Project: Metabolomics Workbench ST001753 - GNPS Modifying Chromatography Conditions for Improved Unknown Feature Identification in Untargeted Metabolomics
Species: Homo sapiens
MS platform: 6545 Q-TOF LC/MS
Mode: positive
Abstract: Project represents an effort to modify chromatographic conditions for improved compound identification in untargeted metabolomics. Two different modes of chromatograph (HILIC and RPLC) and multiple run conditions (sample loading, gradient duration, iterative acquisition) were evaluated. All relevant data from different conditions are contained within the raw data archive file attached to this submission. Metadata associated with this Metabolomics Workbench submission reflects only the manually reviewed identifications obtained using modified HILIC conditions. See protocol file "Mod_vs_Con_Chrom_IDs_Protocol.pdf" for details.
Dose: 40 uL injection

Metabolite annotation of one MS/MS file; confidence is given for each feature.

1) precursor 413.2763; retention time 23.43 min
# TOP, >50%
229.1544 [C11H21N2O3+]
# HIGH, 15-50%
70.0652 [C4H8N+]
# MID, 4-15%
86.0967 [C5H12N+] / 157.1330 [C8H17N2O+] / 185.1300 / 230.1565
# LOW, <4%
169.0970 [C8H13N2O2+] / 300.1897
ID: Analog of diprotin A (CCC(C)C(N)C(=O)N1CCCC1C(=O)NC(C(=O)O)C(C)CC); mass difference +71.0371, +C3H5NO. So [M+H]+ of C20H36N4O5. The scaffold is a hypothesis.

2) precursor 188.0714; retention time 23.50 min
# TOP, >50%
91.0543 [C7H7+ (C4H3NO2 lost)] / 117.0574 [C8H7N+•] / 160.0749 [C10H10NO+ (CO lost)]
# HIGH, 15-50%
65.0389 [C5H5+] / 119.0480 [C8H7O+ (C3H3NO lost)] / 132.0795
# MID, 4-15%
42.0338 [C2H4N+] / 63.0231 [C5H3+] / 73.0520 / 93.0687 / 105.0681 / 108.0681 / 140.0531 / 188.0681
ID: Ion formula C11H10NO2+; adduct and structure open. Estimated probability 0.99.

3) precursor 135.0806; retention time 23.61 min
# TOP, >50%
55.0183 [C3H3O+ (C6H8 lost)] / 79.0540 [C6H7+ (C3H4O lost)]
# HIGH, 15-50%
77.0382 [C6H5+ (C3H6O lost)] / 91.0541 [C7H7+ (C2H4O lost)] / 135.0804 [precursor]
# MID, 4-15%
40.9716 / 65.0379 [C5H5+ (C4H6O lost)] / 67.0549 [C5H7+ (C4H4O lost)] / 80.0511 / 92.0604 / 105.0701 [C8H9+ (CH2O lost)] / 107.0477 / 115.0524 / 117.0685
ID: Ion formula C9H11O+; adduct and structure open. Estimated probability 0.99.

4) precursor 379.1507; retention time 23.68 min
# TOP, >50%
259.1060 [C11H17NO6+•] / 361.1400 [C18H21N2O6+ (H2O lost)] / 379.1515 [precursor]
# HIGH, 15-50%
98.0600 [C5H8NO+] / 127.0757 [C7H11O2+] / 182.0807 [C9H12NO3+] / 198.0762 [C9H12NO4+] / 233.0895 / 248.0896 / 276.0848 / 301.1172 [C16H17N2O4+ (C2H6O3 lost)] / 315.1307 [C14H21NO7+•] / 318.1197 [C16H18N2O5+•] / 333.1452 [C17H21N2O5+ (CH2O2 lost)]
ID: Ion C18H23N2O7+, likely [M+H]+ of C18H22N2O7; structure open. Estimated probability 0.74.

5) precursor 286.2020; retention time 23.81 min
# TOP, >50%
85.0285 [C4H5O2+]
# HIGH, 15-50%
60.0815 [C3H10N+] / 286.2007 [precursor]
# MID, 4-15%
97.1009 [C7H13+] / 125.0961 [C8H13O+] / 227.1281 [C12H19O4+ (C3H9N lost)]
# LOW, <4%
164.8722
ID: Ion formula C15H28NO4+; adduct and structure open. Class: Fatty Acyls. Estimated probability 1.00.

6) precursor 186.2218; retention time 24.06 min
# TOP, >50%
57.0703 [C4H9+] / 130.1586 [C8H20N+ (C4H8 lost)] / 186.2211 [precursor]
# HIGH, 15-50%
41.0390 [C3H5+] / 74.0967 [C4H12N+]
# LOW, <4%
44.0498 [C2H6N+] / 51.9403 / 72.0804 [C4H10N+] / 72.9368 / 96.9220 / 96.9379 / 109.0495 / 128.1441 [C8H18N+ (C4H10 lost)] / 131.1621
ID: Ion formula C12H28N+; adduct and structure open. Class: Organonitrogen compounds. Estimated probability 1.00.

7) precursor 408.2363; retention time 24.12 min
# TOP, >50%
380.2403 [C17H30N7O3+ (CO lost)] / 408.2352 [precursor]
# HIGH, 15-50%
157.1080 [C6H13N4O+]
# MID, 4-15%
70.0654 [C4H8N+] / 112.0860 [C5H10N3+] / 169.1082 [C7H13N4O+] / 195.1127 [C10H15N2O2+] / 212.1394 [C10H18N3O2+] / 224.1393 [C11H18N3O2+] / 237.1346 [C11H17N4O2+] / 252.1339 [C12H18N3O3+] / 351.2140 [C16H27N6O3+ (C2H3NO lost)] / 363.2127 [C17H27N6O3+ (CH3NO lost)] / 381.2435
ID: Ion C18H30N7O4+, likely [M+H]+ of C18H29N7O4; structure open. Class: Carboxylic acids and derivatives. Estimated probability 0.97.
Possible structures for C18H29N7O4 [M+H]+ (probability): N=C(N)NCCCC1NC(=O)C2CCCN2C(=O)C2CCCN2C(=O)CNC1=O (in silico): 14% | N=C(N)NCCCC1NC(=O)CNC(=O)C2CCCN2C(=O)C2CCCN2C1=O (in silico): 5% | other: 81%

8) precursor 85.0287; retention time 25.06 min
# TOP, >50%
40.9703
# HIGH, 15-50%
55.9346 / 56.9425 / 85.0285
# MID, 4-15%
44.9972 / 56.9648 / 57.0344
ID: Not annotated.
